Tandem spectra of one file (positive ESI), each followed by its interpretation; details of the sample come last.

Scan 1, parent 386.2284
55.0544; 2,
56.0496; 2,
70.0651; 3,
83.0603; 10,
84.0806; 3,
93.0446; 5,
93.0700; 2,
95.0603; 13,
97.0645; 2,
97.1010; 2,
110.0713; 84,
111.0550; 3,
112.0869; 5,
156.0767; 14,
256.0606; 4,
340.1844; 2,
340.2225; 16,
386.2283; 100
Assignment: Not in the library, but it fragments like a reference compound (CCC(C)C(C)NC(Cc1cnc[nH]1)C(=O)O) offset by +146.0579 = +C6H10O4. Formula C18H31N3O6, [M+H]+. Treat the relationship as a lead only. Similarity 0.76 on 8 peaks. Eluted at 3.4 min.
Peaks:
- 386.2283: C18H32N3O6+ precursor
- 340.2225: C17H30N3O4+ (CH2O2 lost)
- 156.0767: C6H10N3O2+
- 112.0869: C5H10N3+
- 110.0713: C5H8N3+
- 95.0603: C5H7N2+
- 83.0603: C4H7N2+

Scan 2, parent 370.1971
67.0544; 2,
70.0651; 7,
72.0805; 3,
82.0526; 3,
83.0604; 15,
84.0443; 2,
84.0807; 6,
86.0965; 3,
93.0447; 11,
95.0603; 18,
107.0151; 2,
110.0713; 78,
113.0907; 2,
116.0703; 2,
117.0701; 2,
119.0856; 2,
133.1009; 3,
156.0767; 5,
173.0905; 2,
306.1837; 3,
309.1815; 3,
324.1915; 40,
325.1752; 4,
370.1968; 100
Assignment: C17H28N3O6+; most likely C17H27N3O6 as [M+H]+. No structure assigned. Class: Carboxylic acids and derivatives. (p = 0.85). Eluted at 3.4 min.
Peaks:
- 370.1968: C17H28N3O6+ precursor
- 325.1752: C16H25N2O5+ (CH3NO lost)
- 324.1915: C16H26N3O4+ (CH2O2 lost)
- 156.0767: C6H10N3O2+
- 110.0713: C5H8N3+
- 95.0603: C5H7N2+
- 93.0447: C5H5N2+
- 84.0807: C5H10N+
- 83.0604: C4H7N2+
- 70.0651: C4H8N+
Chance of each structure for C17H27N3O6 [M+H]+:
- O=C(O)CCCCCCCCC(O)C(=O)NC(Cc1cnc[nH]1)C(=O)O (in silico) (0.09)
- O=C(O)CCCCCCCC(O)CC(=O)NC(Cc1cnc[nH]1)C(=O)O (in silico) (0.05)
- none of these (0.86)

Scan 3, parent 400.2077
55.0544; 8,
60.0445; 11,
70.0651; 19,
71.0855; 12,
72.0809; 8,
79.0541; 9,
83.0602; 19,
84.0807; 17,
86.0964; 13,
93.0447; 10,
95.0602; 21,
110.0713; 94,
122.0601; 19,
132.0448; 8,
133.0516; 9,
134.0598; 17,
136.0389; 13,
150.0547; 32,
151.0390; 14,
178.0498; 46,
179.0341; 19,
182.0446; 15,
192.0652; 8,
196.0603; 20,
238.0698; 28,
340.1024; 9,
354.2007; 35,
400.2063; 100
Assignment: Best ion formula, uncertain: C18H30N3O7+. (p = 0.68). Eluted at 3.4 min.
Peaks:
- 400.2063: C18H30N3O7+ precursor
- 354.2007: C17H28N3O5+ (CH2O2 lost)
- 196.0603: C9H10NO4+
- 192.0652: C10H10NO3+
- 182.0446: C8H8NO4+
- 179.0341: C9H7O4+
- 178.0498: C9H8NO3+
- 151.0390: C8H7O3+
- 150.0547: C8H8NO2+
- 136.0389: C7H6NO2+
- 134.0598: C8H8NO+
- 132.0448: C8H6NO+
- 122.0601: C7H8NO+
- 110.0713: C5H8N3+
- 95.0602: C5H7N2+
- 93.0447: C5H5N2+
- 86.0964: C5H12N+
- 84.0807: C5H10N+
- 83.0602: C4H7N2+
- 79.0541: C6H7+
- 72.0809: C4H10N+
- 71.0855: C5H11+
- 70.0651: C4H8N+
- 60.0445: C2H6NO+
- 55.0544: C4H7+

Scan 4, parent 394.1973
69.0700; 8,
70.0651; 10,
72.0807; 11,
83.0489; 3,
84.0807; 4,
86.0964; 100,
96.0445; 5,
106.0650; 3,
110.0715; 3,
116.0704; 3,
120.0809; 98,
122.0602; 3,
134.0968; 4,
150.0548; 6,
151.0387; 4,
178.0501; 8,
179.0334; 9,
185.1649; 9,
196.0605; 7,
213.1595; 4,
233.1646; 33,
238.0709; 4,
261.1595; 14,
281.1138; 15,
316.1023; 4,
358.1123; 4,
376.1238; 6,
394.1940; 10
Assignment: C19H28N3O6+; most likely C19H27N3O6 as [M+H]+. No structure assigned. Class: Carboxylic acids and derivatives. (p = 0.97). Eluted at 3.6 min.
Peaks:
- 394.1940: C19H28N3O6+ precursor
- 281.1138: C13H17N2O5+
- 261.1595: C15H21N2O2+
- 238.0709: C11H12NO5+
- 233.1646: C14H21N2O+
- 213.1595: C11H21N2O2+
- 196.0605: C9H10NO4+
- 185.1649: C10H21N2O+
- 179.0334: C9H7O4+
- 178.0501: C9H8NO3+
- 151.0387: C8H7O3+
- 150.0548: C8H8NO2+
- 120.0809: C8H10N+
- 96.0445: C5H6NO+
- 86.0964: C5H12N+
- 72.0807: C4H10N+
- 70.0651: C4H8N+
- 69.0700: C5H9+
Chance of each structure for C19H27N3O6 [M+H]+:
- Ile-Phe-Asp, CCC(C)C(N)C(=O)NC(Cc1ccccc1)C(=O)NC(CC(=O)O)C(=O)O (0.51)
- Leu-Phe-Asp, CC(C)CC(N)C(=O)NC(Cc1ccccc1)C(=O)NC(CC(=O)O)C(=O)O (0.09)
- none of these (0.40)

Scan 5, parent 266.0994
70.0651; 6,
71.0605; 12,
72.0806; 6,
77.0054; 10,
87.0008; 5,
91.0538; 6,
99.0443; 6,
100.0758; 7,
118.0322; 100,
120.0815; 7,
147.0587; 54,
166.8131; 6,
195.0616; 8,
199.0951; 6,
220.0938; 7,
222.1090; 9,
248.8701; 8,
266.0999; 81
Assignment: C9H20N3O2S2+; most likely C9H19N3O2S2 as [M+H]+. No structure assigned. Class: Carboxylic acids and derivatives. (p = 0.92). Eluted at 3.9 min.
Peaks:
- 266.0999: C9H20N3O2S2+ precursor
- 222.1090: C8H20N3S2+ (CO2 lost)
- 220.0938: C8H18N3S2+ (CH2O2 lost)
- 195.0616: C6H15N2OS2+ (C3H5NO lost)
- 147.0587: C5H11N2OS+
- 120.0815: C8H10N+
- 118.0322: C4H8NOS+
- 100.0758: C5H10NO+
- 99.0443: C5H7O2+
- 91.0538: C7H7+
- 87.0008: C2H3N2S+
- 77.0054: C2H5OS+
- 72.0806: C4H10N+
- 71.0605: C3H7N2+
- 70.0651: C4H8N+
Chance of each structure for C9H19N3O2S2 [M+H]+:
- CC(=O)NCCSSCCNC(=O)CCN (in silico) (0.21)
- none of these (0.79)

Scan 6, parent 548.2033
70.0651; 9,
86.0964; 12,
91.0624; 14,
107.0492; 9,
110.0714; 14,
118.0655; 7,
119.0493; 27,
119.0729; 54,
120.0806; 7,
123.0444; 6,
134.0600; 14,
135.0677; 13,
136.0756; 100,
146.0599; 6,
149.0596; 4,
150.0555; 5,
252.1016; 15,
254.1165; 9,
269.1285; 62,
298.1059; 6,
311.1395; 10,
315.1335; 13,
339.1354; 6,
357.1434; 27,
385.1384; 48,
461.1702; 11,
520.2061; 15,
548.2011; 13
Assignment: C29H30N3O8+; most likely C29H29N3O8 as [M+H]+. No structure assigned. Class: Carboxylic acids and derivatives. (p = 0.98). Eluted at 4.3 min.
Peaks:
- 548.2011: C29H30N3O8+ precursor
- 520.2061: C28H30N3O7+ (CO lost)
- 461.1702: C26H25N2O6+ (C3H5NO2 lost)
- 385.1384: C20H21N2O6+
- 357.1434: C19H21N2O5+
- 315.1335: C17H19N2O4+
- 311.1395: C18H19N2O3+
- 269.1285: C16H17N2O2+
- 254.1165: C16H16NO2+
- 252.1016: C16H14NO2+
- 150.0555: C8H8NO2+
- 149.0596: C9H9O2+
- 146.0599: C9H8NO+
- 136.0756: C8H10NO+
- 135.0677: C8H9NO+•
- 134.0600: C8H8NO+
- 123.0444: C7H7O2+
- 120.0806: C8H10N+
- 119.0729: C8H9N+•
- 119.0493: C8H7O+
- 118.0655: C8H8N+
- 110.0714: C5H8N3+
- 107.0492: C7H7O+
- 86.0964: C5H12N+
- 70.0651: C4H8N+
Chance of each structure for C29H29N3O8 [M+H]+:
- CC(=O)NC1Cc2cccc(c2)Oc2cc(ccc2O)CC(C(=O)O)NC(=O)C(Cc2ccc(O)cc2)NC1=O (0.26)
- CC(=O)NC1Cc2ccc(cc2)Oc2cc(ccc2O)CC(C(=O)O)N=C(O)C(Cc2ccc(O)cc2)N=C1O (0.19)
- CC(=O)NC1Cc2ccc(O)c(c2)Oc2ccc(cc2)CC(C(=O)O)NC(=O)C(Cc2ccc(O)cc2)NC1=O (in silico) (0.03)
- none of these (0.52)

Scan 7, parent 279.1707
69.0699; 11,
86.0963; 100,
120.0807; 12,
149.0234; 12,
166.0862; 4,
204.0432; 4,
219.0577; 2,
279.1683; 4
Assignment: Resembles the [M+H]+ spectrum of Valylphenylalanine (CC(C)C(N)C(=O)NC(Cc1ccccc1)C(=O)O, m/z 265.1547); the precursor differs by +CH2. Ion C15H23N2O3+, neutral C15H22N2O3. Treat the relationship as a lead only. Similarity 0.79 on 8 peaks. Eluted at 4.4 min.
Peaks:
- 279.1683: C15H23N2O3+ precursor
- 166.0862: C9H12NO2+
- 120.0807: C8H10N+
- 86.0963: C5H12N+
- 69.0699: C5H9+

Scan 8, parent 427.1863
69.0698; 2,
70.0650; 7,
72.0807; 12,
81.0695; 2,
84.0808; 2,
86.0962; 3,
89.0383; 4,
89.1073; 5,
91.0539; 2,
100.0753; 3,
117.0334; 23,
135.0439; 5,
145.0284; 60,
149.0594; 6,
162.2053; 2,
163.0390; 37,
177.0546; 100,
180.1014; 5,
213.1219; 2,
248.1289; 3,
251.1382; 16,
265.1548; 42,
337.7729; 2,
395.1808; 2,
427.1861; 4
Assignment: C23H27N2O6+; most likely C23H26N2O6 as [M+H]+. No structure assigned. Class: Phenols. (p = 0.97). Eluted at 4.5 min.
Peaks:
- 427.1861: C23H27N2O6+ precursor
- 265.1548: C14H21N2O3+
- 251.1382: C13H19N2O3+
- 180.1014: C10H14NO2+
- 177.0546: C10H9O3+
- 163.0390: C9H7O3+
- 149.0594: C9H9O2+
- 145.0284: C9H5O2+
- 135.0439: C8H7O2+
- 117.0334: C8H5O+
- 89.1073: C4H13N2+
- 89.0383: C7H5+
- 72.0807: C4H10N+
- 70.0650: C4H8N+
Chance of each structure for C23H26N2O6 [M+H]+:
- COc1cc(C=CC(=O)NCCCCNC(=O)C=Cc2ccc(O)c(O)c2)ccc1O (in silico) (0.20)
- none of these (0.80)

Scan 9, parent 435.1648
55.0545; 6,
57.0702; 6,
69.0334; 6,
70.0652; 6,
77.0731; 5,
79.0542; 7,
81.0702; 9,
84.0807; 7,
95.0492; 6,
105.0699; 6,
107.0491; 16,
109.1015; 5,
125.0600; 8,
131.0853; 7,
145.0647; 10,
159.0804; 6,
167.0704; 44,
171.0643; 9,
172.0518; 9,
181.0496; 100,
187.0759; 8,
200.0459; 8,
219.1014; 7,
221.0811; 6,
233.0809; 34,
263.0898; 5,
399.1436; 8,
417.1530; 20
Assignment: C22H27O9+; most likely C22H26O9 as [M+H]+. No structure assigned. Class: Furanoid lignans. (p = 0.95). Eluted at 4.6 min.
Peaks:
- 417.1530: C22H25O8+ (H2O lost)
- 399.1436: C22H23O7+ (2 H2O lost)
- 233.0809: C13H13O4+
- 221.0811: C12H13O4+
- 219.1014: C13H15O3+
- 187.0759: C12H11O2+
- 181.0496: C9H9O4+
- 171.0643: C8H11O4+
- 167.0704: C9H11O3+
- 159.0804: C11H11O+
- 145.0647: C10H9O+
- 131.0853: C10H11+
- 125.0600: C7H9O2+
- 109.1015: C8H13+
- 107.0491: C7H7O+
- 105.0699: C8H9+
- 95.0492: C6H7O+
- 81.0702: C6H9+
- 79.0542: C6H7+
- 69.0334: C4H5O+
- 57.0702: C4H9+
- 55.0545: C4H7+
Chance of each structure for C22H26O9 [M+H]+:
- Ciwujiatone, COc1cc(C(=O)C2COC(c3cc(OC)c(O)c(OC)c3)C2CO)cc(OC)c1O (0.45)
- none of these (0.55)

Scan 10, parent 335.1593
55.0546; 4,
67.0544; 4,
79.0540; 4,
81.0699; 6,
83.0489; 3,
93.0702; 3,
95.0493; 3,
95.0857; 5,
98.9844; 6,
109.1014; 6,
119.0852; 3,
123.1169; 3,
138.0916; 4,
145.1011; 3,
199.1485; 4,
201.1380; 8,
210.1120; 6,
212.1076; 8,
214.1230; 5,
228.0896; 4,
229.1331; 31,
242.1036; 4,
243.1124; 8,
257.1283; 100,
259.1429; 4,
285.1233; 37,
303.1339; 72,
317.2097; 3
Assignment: C17H23N2O5+; most likely C17H22N2O5 as [M+H]+. No structure assigned. (p = 0.96). Eluted at 4.8 min.
Peaks:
- 303.1339: C16H19N2O4+ (CH4O lost)
- 285.1233: C16H17N2O3+ (CH6O2 lost)
- 257.1283: C15H17N2O2+ (C2H6O3 lost)
- 243.1124: C14H15N2O2+ (C3H8O3 lost)
- 229.1331: C14H17N2O+
- 214.1230: C14H16NO+
- 212.1076: C14H14NO+
- 210.1120: C11H16NO3+
- 201.1380: C13H17N2+
- 138.0916: C8H12NO+
- 109.1014: C8H13+
- 95.0857: C7H11+
- 81.0699: C6H9+
- 67.0544: C5H7+

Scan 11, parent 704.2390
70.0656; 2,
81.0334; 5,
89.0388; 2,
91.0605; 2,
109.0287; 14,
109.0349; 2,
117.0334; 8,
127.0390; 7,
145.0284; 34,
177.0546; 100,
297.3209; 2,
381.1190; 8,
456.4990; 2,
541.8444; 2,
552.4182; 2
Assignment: C30H42NO18+; most likely C30H38O18 as [M+NH4]+. No structure assigned. Class: Carboxylic acids and derivatives. (p = 0.98). Eluted at 4.9 min.
Peaks:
- 381.1190: C18H21O9+
- 177.0546: C10H9O3+
- 145.0284: C9H5O2+
- 127.0390: C6H7O3+
- 117.0334: C8H5O+
- 109.0287: C6H5O2+
- 81.0334: C5H5O+
Chance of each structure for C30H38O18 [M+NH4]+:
- COc1cc(C=CC(=O)OCC2OC(COC(C)=O)(OC3OC(COC(C)=O)C(OC(C)=O)C(O)C3OC(C)=O)C(O)C2O)ccc1O (0.08)
- COc1cc(C=CC(=O)OC2C(O)C(CO)OC2(COC(C)=O)OC2OC(COC(C)=O)C(O)C(OC(C)=O)C2OC(C)=O)ccc1O (0.06)
- COc1cc(C=CC(=O)OC2C(O)C(CO)OC2(COC(C)=O)OC2OC(COC(C)=O)C(OC(C)=O)C(OC(C)=O)C2O)ccc1O (in silico) (0.04)
- none of these (0.82)

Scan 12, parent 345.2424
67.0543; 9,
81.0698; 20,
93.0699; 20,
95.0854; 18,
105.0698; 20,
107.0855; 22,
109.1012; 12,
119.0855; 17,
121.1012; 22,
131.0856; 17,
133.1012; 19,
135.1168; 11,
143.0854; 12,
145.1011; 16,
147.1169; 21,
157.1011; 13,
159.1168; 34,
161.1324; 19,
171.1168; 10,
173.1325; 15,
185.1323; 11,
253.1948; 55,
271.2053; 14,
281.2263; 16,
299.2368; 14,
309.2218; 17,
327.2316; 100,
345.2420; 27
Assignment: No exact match. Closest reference: pregnenolone, CC(=O)C1CCC2C3CC=C4CC(O)CCC4(C)C3CCC12C ([M+H]+ 317.2475), shifted by +27.9949 (+CO). Formula C22H32O3, [M+H]+. Treat the relationship as a lead only. Eluted at 5.2 min.
Peaks:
- 345.2420: C22H33O3+ precursor
- 327.2316: C22H31O2+ (H2O lost)
- 309.2218: C22H29O+ (2 H2O lost)
- 299.2368: C21H31O+ (CH2O2 lost)
- 281.2263: C21H29+ (CH2O2 + H2O lost)
- 185.1323: C14H17+
- 173.1325: C13H17+
- 171.1168: C13H15+
- 161.1324: C12H17+
- 159.1168: C12H15+
- 157.1011: C12H13+
- 147.1169: C11H15+
- 145.1011: C11H13+
- 143.0854: C11H11+
- 135.1168: C10H15+
- 133.1012: C10H13+
- 131.0856: C10H11+
- 121.1012: C9H13+
- 119.0855: C9H11+
- 109.1012: C8H13+
- 107.0855: C8H11+
- 105.0698: C8H9+
- 95.0854: C7H11+
- 93.0699: C7H9+
- 81.0698: C6H9+
- 67.0543: C5H7+

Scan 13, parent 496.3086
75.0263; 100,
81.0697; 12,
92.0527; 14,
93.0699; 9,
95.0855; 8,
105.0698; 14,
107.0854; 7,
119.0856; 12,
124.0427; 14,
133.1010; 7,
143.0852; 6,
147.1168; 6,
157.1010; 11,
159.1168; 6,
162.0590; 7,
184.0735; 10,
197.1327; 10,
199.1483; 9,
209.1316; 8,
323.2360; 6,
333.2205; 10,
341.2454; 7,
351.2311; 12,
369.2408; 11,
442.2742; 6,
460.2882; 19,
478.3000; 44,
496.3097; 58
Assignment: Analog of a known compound (CSCCNC1CCC2(C)C(C1)CC(O)C1C2CC(O)C2(C)C(C(C)CCC(=O)O)CCC12); mass difference +13.9793, +O -H2. So [M+H]+ of C27H45NO5S. The link is tentative. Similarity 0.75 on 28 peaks. Eluted at 5.4 min.
Peaks:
- 496.3097: C27H46NO5S+ precursor
- 478.3000: C27H44NO4S+ (H2O lost)
- 460.2882: C27H42NO3S+ (2 H2O lost)
- 369.2408: C24H33O3+
- 351.2311: C24H31O2+
- 333.2205: C24H29O+
- 209.1316: C16H17+
- 199.1483: C15H19+
- 197.1327: C15H17+
- 159.1168: C12H15+
- 157.1010: C12H13+
- 147.1168: C11H15+
- 143.0852: C11H11+
- 133.1010: C10H13+
- 119.0856: C9H11+
- 107.0854: C8H11+
- 105.0698: C8H9+
- 95.0855: C7H11+
- 93.0699: C7H9+
- 92.0527: C3H10NS+
- 81.0697: C6H9+
- 75.0263: C3H7S+

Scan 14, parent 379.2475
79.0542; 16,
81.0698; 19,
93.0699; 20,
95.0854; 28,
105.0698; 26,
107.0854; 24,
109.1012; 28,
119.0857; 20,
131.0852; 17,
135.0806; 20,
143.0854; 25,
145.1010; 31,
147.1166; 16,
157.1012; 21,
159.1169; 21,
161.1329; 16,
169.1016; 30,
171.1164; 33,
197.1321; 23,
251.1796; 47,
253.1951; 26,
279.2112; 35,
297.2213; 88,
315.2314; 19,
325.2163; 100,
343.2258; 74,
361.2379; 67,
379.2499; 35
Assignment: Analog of 3a-7,12-diketo-cholanic-acid (CC(CCC(=O)O)C1CCC2C3C(=O)CC4CC(O)CCC4(C)C3CC(=O)C12C); mass difference -26.0157, -C2H2. Formula C22H34O5, [M+H]+. The link is tentative. Eluted at 5.4 min.
Peaks:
- 379.2499: C22H35O5+ precursor
- 361.2379: C22H33O4+ (H2O lost)
- 343.2258: C22H31O3+ (2 H2O lost)
- 325.2163: C22H29O2+ (3 H2O lost)
- 315.2314: C21H31O2+ (CH2O2 + H2O lost)
- 297.2213: C21H29O+ (CH6O4 lost)
- 279.2112: C21H27+
- 197.1321: C15H17+
- 171.1164: C13H15+
- 169.1016: C13H13+
- 161.1329: C12H17+
- 159.1169: C12H15+
- 157.1012: C12H13+
- 147.1166: C11H15+
- 145.1010: C11H13+
- 143.0854: C11H11+
- 131.0852: C10H11+
- 119.0857: C9H11+
- 109.1012: C8H13+
- 107.0854: C8H11+
- 105.0698: C8H9+
- 95.0854: C7H11+
- 93.0699: C7H9+
- 81.0698: C6H9+
- 79.0542: C6H7+

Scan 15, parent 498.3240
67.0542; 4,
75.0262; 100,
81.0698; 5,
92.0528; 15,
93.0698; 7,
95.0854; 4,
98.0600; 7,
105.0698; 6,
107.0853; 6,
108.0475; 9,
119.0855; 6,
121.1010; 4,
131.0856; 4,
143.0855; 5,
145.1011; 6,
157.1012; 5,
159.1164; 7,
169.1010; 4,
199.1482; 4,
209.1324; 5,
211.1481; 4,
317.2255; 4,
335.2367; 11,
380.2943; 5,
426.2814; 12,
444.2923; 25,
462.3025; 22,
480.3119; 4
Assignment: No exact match. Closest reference: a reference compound, CSCCNC1CCC2(C)C(C1)CC(O)C1C2CC(O)C2(C)C(C(C)CCC(=O)O)CCC12 ([M+H]+ 482.3299), shifted by +15.9949 (+O). Likely C27H47NO5S, observed as [M+H]+. The scaffold is a hypothesis. Eluted at 5.6 min.
Peaks:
- 462.3025: C27H44NO3S+ (2 H2O lost)
- 335.2367: C24H31O+
- 211.1481: C16H19+
- 209.1324: C16H17+
- 199.1482: C15H19+
- 169.1010: C13H13+
- 159.1164: C12H15+
- 157.1012: C12H13+
- 145.1011: C11H13+
- 143.0855: C11H11+
- 131.0856: C10H11+
- 121.1010: C9H13+
- 119.0855: C9H11+
- 108.0475: C3H10NOS+
- 107.0853: C8H11+
- 105.0698: C8H9+
- 95.0854: C7H11+
- 93.0698: C7H9+
- 92.0528: C3H10NS+
- 81.0698: C6H9+
- 75.0262: C3H7S+
- 67.0542: C5H7+

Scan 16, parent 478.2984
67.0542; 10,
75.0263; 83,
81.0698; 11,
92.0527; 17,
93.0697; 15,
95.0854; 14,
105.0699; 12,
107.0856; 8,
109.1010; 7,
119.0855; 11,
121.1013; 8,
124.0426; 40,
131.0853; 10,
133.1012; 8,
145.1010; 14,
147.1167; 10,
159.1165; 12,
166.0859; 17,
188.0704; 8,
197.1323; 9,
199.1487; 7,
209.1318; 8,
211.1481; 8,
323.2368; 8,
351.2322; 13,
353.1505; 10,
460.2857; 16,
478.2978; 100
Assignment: The ion is C27H44NO4S+. Class: Steroids and steroid derivatives. (p = 0.99). Eluted at 5.7 min.
Peaks:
- 478.2978: C27H44NO4S+ precursor
- 351.2322: C24H31O2+
- 323.2368: C23H31O+
- 211.1481: C16H19+
- 209.1318: C16H17+
- 199.1487: C15H19+
- 197.1323: C15H17+
- 188.0704: C11H10NO2+
- 166.0859: C9H12NO2+
- 159.1165: C12H15+
- 147.1167: C11H15+
- 145.1010: C11H13+
- 133.1012: C10H13+
- 131.0853: C10H11+
- 124.0426: C3H10NO2S+
- 121.1013: C9H13+
- 119.0855: C9H11+
- 109.1010: C8H13+
- 107.0856: C8H11+
- 105.0699: C8H9+
- 95.0854: C7H11+
- 93.0697: C7H9+
- 92.0527: C3H10NS+
- 81.0698: C6H9+
- 75.0263: C3H7S+
- 67.0542: C5H7+

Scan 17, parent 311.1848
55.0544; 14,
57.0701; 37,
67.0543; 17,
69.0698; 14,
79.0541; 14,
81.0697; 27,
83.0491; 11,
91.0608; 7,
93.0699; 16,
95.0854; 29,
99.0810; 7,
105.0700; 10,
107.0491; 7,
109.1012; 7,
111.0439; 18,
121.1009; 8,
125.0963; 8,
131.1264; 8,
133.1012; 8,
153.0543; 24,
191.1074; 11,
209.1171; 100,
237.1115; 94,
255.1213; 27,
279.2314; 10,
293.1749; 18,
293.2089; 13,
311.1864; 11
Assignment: The ion is C17H27O5+. (p = 0.99). Eluted at 6.3 min.
Peaks:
- 311.1864: C17H27O5+ precursor
- 293.1749: C17H25O4+ (H2O lost)
- 237.1115: C13H17O4+ (C4H10O lost)
- 209.1171: C12H17O3+
- 191.1074: C12H15O2+
- 153.0543: C8H9O3+
- 133.1012: C10H13+
- 125.0963: C8H13O+
- 121.1009: C9H13+
- 111.0439: C6H7O2+
- 109.1012: C8H13+
- 107.0491: C7H7O+
- 105.0700: C8H9+
- 99.0810: C6H11O+
- 95.0854: C7H11+
- 93.0699: C7H9+
- 83.0491: C5H7O+
- 81.0697: C6H9+
- 79.0541: C6H7+
- 69.0698: C5H9+
- 67.0543: C5H7+
- 57.0701: C4H9+
- 55.0544: C4H7+

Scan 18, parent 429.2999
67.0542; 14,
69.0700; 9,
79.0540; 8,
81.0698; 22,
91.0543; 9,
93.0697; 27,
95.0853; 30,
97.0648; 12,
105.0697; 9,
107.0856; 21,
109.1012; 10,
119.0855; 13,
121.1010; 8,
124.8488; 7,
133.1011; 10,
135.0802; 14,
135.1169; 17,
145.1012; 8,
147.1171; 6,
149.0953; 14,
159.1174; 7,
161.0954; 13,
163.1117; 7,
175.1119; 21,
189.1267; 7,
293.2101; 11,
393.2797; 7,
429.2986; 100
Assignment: C27H41O4+; most likely C27H40O4 as [M+H]+. No structure assigned. (p = 0.96). Eluted at 7.0 min.
Peaks:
- 429.2986: C27H41O4+ precursor
- 393.2797: C27H37O2+ (2 H2O lost)
- 293.2101: C18H29O3+
- 189.1267: C13H17O+
- 175.1119: C12H15O+
- 163.1117: C11H15O+
- 161.0954: C11H13O+
- 159.1174: C12H15+
- 149.0953: C10H13O+
- 147.1171: C11H15+
- 145.1012: C11H13+
- 135.1169: C10H15+
- 135.0802: C9H11O+
- 133.1011: C10H13+
- 121.1010: C9H13+
- 119.0855: C9H11+
- 109.1012: C8H13+
- 107.0856: C8H11+
- 105.0697: C8H9+
- 97.0648: C6H9O+
- 95.0853: C7H11+
- 93.0697: C7H9+
- 91.0543: C7H7+
- 81.0698: C6H9+
- 79.0540: C6H7+
- 69.0700: C5H9+
- 67.0542: C5H7+
Chance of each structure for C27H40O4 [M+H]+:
- CC(CCC(O)C(C)C(=O)O)C1CCC2C3C=CC4=CC(=O)CCC4(C)C3CCC12C (0.10)
- CC(CCCC(CO)C(=O)O)C1CCC2C3C=CC4=CC(=O)CCC4(C)C3CCC12C (in silico) (0.05)
- none of these (0.85)

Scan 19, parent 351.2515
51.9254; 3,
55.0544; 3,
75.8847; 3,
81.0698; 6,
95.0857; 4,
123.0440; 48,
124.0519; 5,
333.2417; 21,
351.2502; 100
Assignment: Unassigned. Eluted at 7.1 min.

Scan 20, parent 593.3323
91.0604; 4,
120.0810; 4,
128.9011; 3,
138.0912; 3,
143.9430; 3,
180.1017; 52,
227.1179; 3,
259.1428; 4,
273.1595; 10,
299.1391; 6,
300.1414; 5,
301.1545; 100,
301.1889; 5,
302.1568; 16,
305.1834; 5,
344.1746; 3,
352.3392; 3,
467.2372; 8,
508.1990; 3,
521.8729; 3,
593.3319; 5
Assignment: C33H45N4O6+; most likely C33H44N4O6 as [M+H]+. No structure assigned. Class: Tetrapyrroles and derivatives. (p = 0.96). Eluted at 7.3 min.
Peaks:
- 593.3319: C33H45N4O6+ precursor
- 301.1545: C17H21N2O3+
- 299.1391: C17H19N2O3+
- 273.1595: C16H21N2O2+
- 180.1017: C10H14NO2+
Chance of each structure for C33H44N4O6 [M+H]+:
- Urobilinogen, CCC1=C(C)C(Cc2[nH]c(Cc3[nH]c(CC4NC(=O)C(C)=C4CC)c(C)c3CCC(=O)O)c(CCC(=O)O)c2C)NC1=O (0.45)
- none of these (0.55)

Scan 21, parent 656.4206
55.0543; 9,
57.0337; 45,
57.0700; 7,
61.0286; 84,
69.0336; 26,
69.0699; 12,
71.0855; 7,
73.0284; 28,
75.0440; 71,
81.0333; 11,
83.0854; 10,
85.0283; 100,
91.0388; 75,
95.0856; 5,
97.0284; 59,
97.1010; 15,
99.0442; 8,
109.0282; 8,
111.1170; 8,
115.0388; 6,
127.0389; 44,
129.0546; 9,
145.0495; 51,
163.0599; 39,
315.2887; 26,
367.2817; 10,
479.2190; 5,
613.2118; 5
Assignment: C31H62NO13+; most likely C31H58O13 as [M+NH4]+. No structure assigned. (p = 0.97). Eluted at 7.7 min.
Peaks:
- 315.2887: C19H39O3+
- 163.0599: C6H11O5+
- 145.0495: C6H9O4+
- 129.0546: C6H9O3+
- 127.0389: C6H7O3+
- 115.0388: C5H7O3+
- 111.1170: C8H15+
- 109.0282: C6H5O2+
- 99.0442: C5H7O2+
- 97.1010: C7H13+
- 97.0284: C5H5O2+
- 95.0856: C7H11+
- 91.0388: C3H7O3+
- 85.0283: C4H5O2+
- 83.0854: C6H11+
- 81.0333: C5H5O+
- 75.0440: C3H7O2+
- 73.0284: C3H5O2+
- 71.0855: C5H11+
- 69.0699: C5H9+
- 69.0336: C4H5O+
- 61.0286: C2H5O2+
- 57.0700: C4H9+
- 57.0337: C3H5O+
- 55.0543: C4H7+

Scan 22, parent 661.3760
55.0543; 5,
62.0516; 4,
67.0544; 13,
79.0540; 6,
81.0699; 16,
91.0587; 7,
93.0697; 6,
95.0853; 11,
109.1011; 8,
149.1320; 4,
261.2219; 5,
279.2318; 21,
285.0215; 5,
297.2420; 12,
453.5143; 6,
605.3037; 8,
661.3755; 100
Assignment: C31H58NaO13+; most likely C31H58O13 as [M+Na]+. No structure assigned. This ion alone may not settle the call. (p = 0.90). Eluted at 7.8 min.
Peaks:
- 661.3755: C31H58NaO13+ precursor
- 297.2420: C18H33O3+
- 279.2318: C18H31O2+
- 261.2219: C18H29O+
- 149.1320: C11H17+
- 109.1011: C8H13+
- 95.0853: C7H11+
- 93.0697: C7H9+
- 81.0699: C6H9+
- 79.0540: C6H7+
- 67.0544: C5H7+
- 55.0543: C4H7+

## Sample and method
Source: Mus musculus
Instrument: Q Exactive
Preparation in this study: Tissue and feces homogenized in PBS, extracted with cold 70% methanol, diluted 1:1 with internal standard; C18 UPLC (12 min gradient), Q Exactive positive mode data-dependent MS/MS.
Extract: 70% methanol
Material: feces
Genotype: Baat knockout
Title: BAAT knockout mouse metabolome
Repository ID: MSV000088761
